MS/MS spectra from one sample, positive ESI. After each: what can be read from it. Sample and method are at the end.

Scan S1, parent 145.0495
53.039 4 C4H5+ loss of C2H4O4
55.018 3
57.034 4 C3H5O+ loss of C3H4O3
69.034 4 C4H5O+ loss of C2H4O3
71.049 26 C4H7O+ loss of C2H2O3
81.034 9 C5H5O+ loss of CH2O2 + H2O
83.013 6 C4H3O2+ loss of C2H6O2
85.028 10 C4H5O2+ loss of C2H4O2
99.044 100 C5H7O2+ loss of CH2O2
122.019 25
127.039 23 C6H7O3+ loss of H2O
145.049 18 C6H9O4+ precursor
Composition C6H9O4+; not identified further. Confidence 1.00. Observed at 0.9 min.

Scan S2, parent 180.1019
69.034 5 C4H5O+ loss of C6H9NO
105.070 5 C8H9+ loss of C2H5NO2
106.065 7 C7H8N+ loss of C3H6O2
107.086 15 C8H11+ loss of C2H3NO2
112.075 9 C6H10NO+ loss of C4H4O
120.081 6 C8H10N+ loss of C2H4O2
121.065 12 C8H9O+ loss of C2H5NO
134.060 8 C8H8NO+ loss of C2H6O
134.096 16 C9H12N+ loss of CH2O2
135.080 9 C9H11O+ loss of CH3NO
138.091 12 C8H12NO+ loss of C2H2O
152.070 8 C8H10NO2+ loss of C2H4
152.107 58 C9H14NO+ loss of CO
162.055 7
162.091 29 C10H12NO+ loss of H2O
162.127 9
163.039 5
180.102 100 C10H14NO2+ precursor
Ion C10H14NO2+, likely [M+H]+ of C10H13NO2; structure open. Confidence 0.75. Observed at 0.9 min.

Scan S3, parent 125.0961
55.018 11 C3H3O+ loss of C5H10
55.055 17 C4H7+ loss of C4H6O
55.935 16
56.965 9
69.034 25 C4H5O+ loss of C4H8
69.070 11 C5H9+ loss of C3H4O
79.054 32 C6H7+ loss of C2H6O
81.070 17 C6H9+ loss of C2H4O
83.049 30 C5H7O+ loss of C3H6
95.049 5 C6H7O+ loss of C2H6
97.008 15
97.028 18
97.065 23 C6H9O+ loss of C2H4
105.070 6
107.049 10
107.085 43 C8H11+ loss of H2O
110.036 6
125.096 100 C8H13O+ precursor
Composition C8H13O+; not identified further. Confidence 1.00. Observed at 0.9 min.

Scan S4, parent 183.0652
58.066 15
69.034 34 C4H5O+ loss of C5H6O3
81.070 17 C6H9+ loss of C3H2O4
95.049 15 C6H7O+ loss of C3H4O3
95.086 13 C7H11+ loss of C2O4
97.028 31 C5H5O2+ loss of C4H6O2
109.065 19 C7H9O+ loss of C2H2O3
111.044 19 C6H7O2+ loss of C3H4O2
111.080 65 C7H11O+ loss of C2O3
123.080 27
137.060 37 C8H9O2+ loss of CH2O2
137.096 19
139.075 54 C8H11O2+ loss of CO2
155.070 39 C8H11O3+ loss of CO
159.029 12
165.055 100 C9H9O3+ loss of H2O
165.091 15
183.065 80 C9H11O4+ precursor
Composition C9H11O4+; not identified further. Confidence 0.99. Observed at 0.9 min.

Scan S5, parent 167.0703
55.018 17 C3H3O+ loss of C6H8O2
67.055 16 C5H7+ loss of C4H4O3
79.054 27 C6H7+ loss of C3H4O3
84.960 14
91.054 22 C7H7+ loss of C2H4O3
93.070 54 C7H9+ loss of C2H2O3
97.065 19 C6H9O+ loss of C3H2O2
107.049 14 C7H7O+ loss of C2H4O2
107.086 38
111.080 15 C7H11O+ loss of C2O2
121.065 75 C8H9O+ loss of CH2O2
121.084 23
121.101 28
125.060 18 C7H9O2+ loss of C2H2O
139.075 32 C8H11O2+ loss of CO
149.060 19 C9H9O2+ loss of H2O
149.096 14
167.070 100 C9H11O3+ precursor
Composition C9H11O3+; not identified further. Confidence 1.00. Observed at 0.9 min.

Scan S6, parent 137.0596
53.039 4
55.018 39 C3H3O+ loss of C5H6O
56.965 23
67.055 23 C5H7+ loss of C3H2O2
79.054 24 C6H7+ loss of C2H2O2
81.070 100 C6H9+ loss of C2O2
91.054 24 C7H7+ loss of CH2O2
93.070 8 C7H9+ loss of CO2
95.013 4
95.049 13 C6H7O+ loss of C2H2O
95.086 17
109.065 37 C7H9O+ loss of CO
109.101 16
119.049 7 C8H7O+ loss of H2O
122.036 5
122.073 4
137.060 77 C8H9O2+ precursor
Composition C8H9O2+; not identified further. Confidence 0.99. Observed at 0.9 min.

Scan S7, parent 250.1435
91.054 7 C7H7+ loss of C7H13NO3
107.049 11 C7H7O+ loss of C7H13NO2
110.123 6
116.071 6 C5H10NO2+ loss of C9H10O
133.065 8 C9H9O+ loss of C5H11NO2
136.062 5
161.096 75 C11H13O+ loss of C3H7NO2
232.133 16 C14H18NO2+ loss of H2O
242.039 6
250.144 100 C14H20NO3+ precursor
Composition C14H20NO3+; not identified further. Confidence 0.99. Observed at 1.0 min.

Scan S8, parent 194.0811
58.066 27 C3H8N+ loss of C7H4O3
107.049 6 C7H7O+ loss of C3H5NO2
135.044 100 C8H7O2+ loss of C2H5NO
176.071 70 C10H10NO2+ loss of H2O
176.107 4
194.081 42 C10H12NO3+ precursor
Composition C10H12NO3+; not identified further. Confidence 1.00. Observed at 1.1 min.
Ranked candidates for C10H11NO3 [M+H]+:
  N-acetyl-alpha-phenylglycine, CC(=O)NC(C(=O)O)c1ccccc1: 6%
  N-[(E)-2-(2,5-dihydroxyphenyl)ethenyl]-N-methylformamide, CN(C=O)C=Cc1cc(O)ccc1O: 5%
  none of these: 89%

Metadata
Source given for the study: environmental samples
Instrument: Q Exactive
Method: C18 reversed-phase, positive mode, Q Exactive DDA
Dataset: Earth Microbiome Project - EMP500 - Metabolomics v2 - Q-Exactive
